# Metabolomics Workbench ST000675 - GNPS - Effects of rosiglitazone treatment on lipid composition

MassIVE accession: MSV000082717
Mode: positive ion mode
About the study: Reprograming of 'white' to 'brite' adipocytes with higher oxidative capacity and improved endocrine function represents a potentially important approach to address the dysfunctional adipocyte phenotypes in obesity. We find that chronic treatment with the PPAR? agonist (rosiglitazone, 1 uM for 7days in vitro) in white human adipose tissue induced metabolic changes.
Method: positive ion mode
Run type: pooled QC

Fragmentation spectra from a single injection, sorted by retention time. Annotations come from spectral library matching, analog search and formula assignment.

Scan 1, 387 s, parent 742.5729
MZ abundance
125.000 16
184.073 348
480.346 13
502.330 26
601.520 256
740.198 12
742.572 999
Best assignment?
ether phosphatidylcholine; PC O-34:3; C42H80NO7P; [M+H]+.
Fragment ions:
  125.000 C2H6O4P+
  184.073 C5H15NO4P+
  502.330 C26H49NO6P+
  601.520 C39H69O4+
  742.572 precursor

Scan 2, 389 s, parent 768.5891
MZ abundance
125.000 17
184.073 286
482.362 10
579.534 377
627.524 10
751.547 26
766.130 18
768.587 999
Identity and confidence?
[M+H]+ of PC O-36:4, C44H82NO7P (rule-based lipid annotation).
Fragment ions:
  125.000 C2H6O4P+
  184.073 C5H15NO4P+
  579.534 C37H71O4+
  768.587 precursor

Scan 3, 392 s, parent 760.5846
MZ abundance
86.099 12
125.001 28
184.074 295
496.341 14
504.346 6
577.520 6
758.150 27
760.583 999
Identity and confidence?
Fragments are those of a phosphatidylcholine. Mass fits PC 34:1, C42H82NO8P, as [M+H]+.
Fragment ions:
  125.001 C2H6O4P+
  184.074 C5H15NO4P+
  496.341 C24H51NO7P+
  760.583 precursor

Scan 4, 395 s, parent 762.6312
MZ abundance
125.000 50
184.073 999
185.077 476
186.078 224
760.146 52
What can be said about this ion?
ether phosphatidylcholine; PC O-35:0; C43H88NO7P; [M+H]+.
Fragment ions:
  125.000 C2H6O4P+
  184.073 C5H15NO4P+

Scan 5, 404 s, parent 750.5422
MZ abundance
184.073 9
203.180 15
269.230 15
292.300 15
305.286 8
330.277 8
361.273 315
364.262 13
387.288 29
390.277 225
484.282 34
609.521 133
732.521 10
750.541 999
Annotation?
Ion C43H77NO7P+, likely [M+H]+ of C43H76NO7P; structure open. Class: Glycerophospholipids.
Fragment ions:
  203.180 C15H23+
  292.300 C20H38N+
  361.273 C23H37O3+
  387.288 C25H39O3+
  390.277 C20H41NO4P+
  484.282 C25H43NO6P+
  750.541 precursor

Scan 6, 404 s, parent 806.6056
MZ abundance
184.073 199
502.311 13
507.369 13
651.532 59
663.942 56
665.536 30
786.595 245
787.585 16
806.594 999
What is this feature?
The ion is best explained as C47H85NO7P+.
Fragment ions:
  184.073 C5H15NO4P+

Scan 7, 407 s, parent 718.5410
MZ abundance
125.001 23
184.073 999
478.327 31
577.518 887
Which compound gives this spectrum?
The ion is C39H77NO8P+. Class: Glycerophospholipids.
Fragment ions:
  184.073 C5H15NO4P+
  577.518 C37H69O4+

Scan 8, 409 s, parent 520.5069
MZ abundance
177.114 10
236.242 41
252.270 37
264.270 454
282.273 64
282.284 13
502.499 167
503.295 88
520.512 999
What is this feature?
The ion is C34H66NO2+. Class: Sphingolipids.
Fragment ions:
  252.270 C17H34N+
  264.270 C18H34N+
  502.499 C34H64NO+
  520.512 precursor

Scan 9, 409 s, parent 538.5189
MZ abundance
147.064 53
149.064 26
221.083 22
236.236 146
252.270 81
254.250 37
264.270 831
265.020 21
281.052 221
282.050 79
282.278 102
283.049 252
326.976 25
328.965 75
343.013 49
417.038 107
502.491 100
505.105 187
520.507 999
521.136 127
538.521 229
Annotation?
ceramide; Cer 18:1;O2/16:0; C34H67NO3; [M+H]+. Double-bond positions are not determined.
Fragment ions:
  236.236 C16H30N+
  252.270 C17H34N+
  264.270 C18H34N+
  282.278 C18H36NO+
  520.507 C34H66NO2+
  538.521 precursor

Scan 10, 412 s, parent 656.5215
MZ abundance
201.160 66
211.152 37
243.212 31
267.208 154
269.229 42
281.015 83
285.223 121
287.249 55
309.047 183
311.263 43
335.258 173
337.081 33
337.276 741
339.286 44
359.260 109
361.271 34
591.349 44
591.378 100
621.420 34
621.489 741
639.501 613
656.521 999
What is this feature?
Head-group and chain ions give diacylglycerol: DG 18:2_20:5, C41H66O5, [M+NH4]+.
Fragment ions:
  243.212 C18H27+
  285.223 C20H29O+
  335.258 C21H35O3+
  337.276 C21H37O3+
  359.260 C23H35O3+
  621.489 C41H65O4+
  639.501 C41H67O5+
  656.521 precursor

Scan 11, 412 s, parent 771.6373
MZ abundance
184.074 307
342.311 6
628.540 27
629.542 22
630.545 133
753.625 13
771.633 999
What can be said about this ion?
Lipid: SM 39:2;O2 (C44H87N2O6P, [M+H]+).
Fragment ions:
  184.074 C5H15NO4P+
  753.625 C44H86N2O5P+
  771.633 precursor

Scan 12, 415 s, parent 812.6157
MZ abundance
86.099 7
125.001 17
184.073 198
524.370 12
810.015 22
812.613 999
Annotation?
[M+H]+ of PC 38:3, C46H86NO8P (rule-based lipid annotation). Only the total of carbons and double bonds is known.
Fragment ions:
  125.001 C2H6O4P+
  184.073 C5H15NO4P+
  524.370 C26H55NO7P+
  812.613 precursor

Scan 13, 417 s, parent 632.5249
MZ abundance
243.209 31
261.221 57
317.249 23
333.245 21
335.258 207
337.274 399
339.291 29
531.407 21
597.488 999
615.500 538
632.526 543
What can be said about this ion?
DG 18:2_18:3, C39H66O5, [M+NH4]+; diacylglycerol by its class-specific fragments.
Fragment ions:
  261.221 C18H29O+
  335.258 C21H35O3+
  337.274 C21H37O3+
  597.488 C39H65O4+
  615.500 C39H67O5+
  632.526 precursor

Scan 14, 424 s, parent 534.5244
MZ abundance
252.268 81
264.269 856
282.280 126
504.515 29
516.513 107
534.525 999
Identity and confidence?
The ion is C35H68NO2+. Class: Sphingolipids.
Fragment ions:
  252.268 C17H34N+
  264.269 C18H34N+
  282.280 C18H36NO+
  516.513 C35H66NO+
  534.525 precursor

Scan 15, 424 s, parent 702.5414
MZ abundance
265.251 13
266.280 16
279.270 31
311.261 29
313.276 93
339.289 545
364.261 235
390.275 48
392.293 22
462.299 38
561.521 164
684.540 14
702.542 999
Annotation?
Ion C39H77NO7P+, likely [M+H]+ of C39H76NO7P; structure open. Class: Glycerophospholipids.
Fragment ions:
  279.270 C19H35O+
  313.276 C19H37O3+
  339.289 C21H39O3+
  364.261 C18H39NO4P+
  390.275 C20H41NO4P+
  392.293 C20H43NO4P+
  462.299 C23H45NO6P+
  702.542 precursor

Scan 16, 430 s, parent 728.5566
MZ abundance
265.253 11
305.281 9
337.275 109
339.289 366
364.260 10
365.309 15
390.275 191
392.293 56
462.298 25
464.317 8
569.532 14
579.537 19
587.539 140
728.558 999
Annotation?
Ion C41H79NO7P+, likely [M+H]+ of C41H78NO7P; structure open. Class: Glycerophospholipids.
Fragment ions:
  337.275 C21H37O3+
  339.289 C21H39O3+
  390.275 C20H41NO4P+
  462.298 C23H45NO6P+
  579.537 C37H71O4+
  587.539 C39H71O3+
  728.558 precursor

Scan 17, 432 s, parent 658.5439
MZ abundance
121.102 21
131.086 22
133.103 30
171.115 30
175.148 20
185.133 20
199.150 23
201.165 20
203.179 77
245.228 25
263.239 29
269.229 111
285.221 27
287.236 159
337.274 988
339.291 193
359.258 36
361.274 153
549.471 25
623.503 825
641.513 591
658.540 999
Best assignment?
Tentative: DG 18:2_20:4 (C41H68O5, [M+NH4]+). Belongs to diacylglycerol.
Fragment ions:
  121.102 C9H13+
  131.086 C10H11+
  175.148 C13H19+
  185.133 C14H17+
  201.165 C15H21+
  203.179 C15H23+
  245.228 C18H29+
  287.236 C20H31O+
  337.274 C21H37O3+
  339.291 C21H39O3+
  361.274 C23H37O3+
  623.503 C41H67O4+
  641.513 C41H69O5+
  658.540 precursor

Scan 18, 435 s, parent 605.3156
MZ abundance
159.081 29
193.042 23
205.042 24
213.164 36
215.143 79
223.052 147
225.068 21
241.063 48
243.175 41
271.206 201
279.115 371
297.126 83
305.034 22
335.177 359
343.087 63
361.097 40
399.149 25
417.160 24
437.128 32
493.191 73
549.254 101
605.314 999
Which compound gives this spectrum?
C33H50O6P2, [M+H]+: Bis (2,4-di-tert-butylphenyl) pentaerythritol diphosphite or an isomer (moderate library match). CC(C)(C)c1ccc(OP2OCC3(CO2)COP(Oc2ccc(C(C)(C)C)cc2C(C)(C)C)OC3)c(C(C)(C)C)c1.
Fragment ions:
  159.081 C11H11O+
  213.164 C16H21+
  215.143 C15H19O+
  223.052 C11H12O3P+
  243.175 C17H23O+
  271.206 C19H27O+
  279.115 C15H20O3P+
  605.314 precursor

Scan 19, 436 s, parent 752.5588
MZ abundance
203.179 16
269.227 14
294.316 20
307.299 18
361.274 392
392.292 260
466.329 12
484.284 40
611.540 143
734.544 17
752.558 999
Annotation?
[M+H]+ of PE O-38:5, C43H78NO7P.
Fragment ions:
  203.179 C15H23+
  294.316 C20H40N+
  307.299 C21H39O+
  361.274 C23H37O3+
  392.292 C20H43NO4P+
  484.284 C25H43NO6P+
  611.540 C41H71O3+
  752.558 precursor

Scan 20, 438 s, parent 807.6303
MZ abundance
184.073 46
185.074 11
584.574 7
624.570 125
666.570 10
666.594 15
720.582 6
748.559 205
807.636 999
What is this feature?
[M+Na]+ of SM 40:2;O2, C45H89N2O6P.
Fragment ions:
  748.559 C42H80NNaO6P+
  807.636 precursor

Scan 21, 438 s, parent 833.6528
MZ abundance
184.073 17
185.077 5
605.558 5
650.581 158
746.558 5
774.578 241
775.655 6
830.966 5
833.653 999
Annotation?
[M+Na]+ of SM 42:3;O2, C47H91N2O6P.
Fragment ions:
  774.578 C44H82NNaO6P+
  833.653 precursor

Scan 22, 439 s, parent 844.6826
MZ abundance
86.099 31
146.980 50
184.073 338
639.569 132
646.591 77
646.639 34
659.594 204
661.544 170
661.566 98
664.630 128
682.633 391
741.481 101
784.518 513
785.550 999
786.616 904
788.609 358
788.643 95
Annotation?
No confident match or formula.

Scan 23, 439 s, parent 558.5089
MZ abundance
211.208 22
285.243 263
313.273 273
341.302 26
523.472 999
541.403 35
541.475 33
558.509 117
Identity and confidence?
Head-group and chain ions give diacylglycerol: DG 14:0_16:0, C33H64O5, [M+NH4]+.
Fragment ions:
  285.243 C17H33O3+
  313.273 C19H37O3+
  523.472 C33H63O4+
  558.509 precursor

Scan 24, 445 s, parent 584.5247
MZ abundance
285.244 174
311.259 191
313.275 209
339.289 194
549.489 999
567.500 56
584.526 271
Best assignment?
Lipid: DG 32:1 (C35H66O5, [M+NH4]+). Only the total of carbons and double bonds is known.
Fragment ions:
  285.244 C17H33O3+
  311.259 C19H35O3+
  313.275 C19H37O3+
  339.289 C21H39O3+
  549.489 C35H65O4+
  567.500 C35H67O5+
  584.526 precursor

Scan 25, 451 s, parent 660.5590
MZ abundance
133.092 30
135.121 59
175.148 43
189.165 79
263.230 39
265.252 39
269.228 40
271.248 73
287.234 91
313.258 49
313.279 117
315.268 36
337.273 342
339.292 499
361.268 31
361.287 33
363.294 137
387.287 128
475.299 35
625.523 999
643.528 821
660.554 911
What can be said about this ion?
The ion is C41H74NO5+. Class: Glycerolipids.
Fragment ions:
  175.148 C13H19+
  189.165 C14H21+
  337.273 C21H37O3+
  363.294 C26H37N+•
  625.523 C41H69O4+
  643.528 C41H71O5+
  660.554 precursor
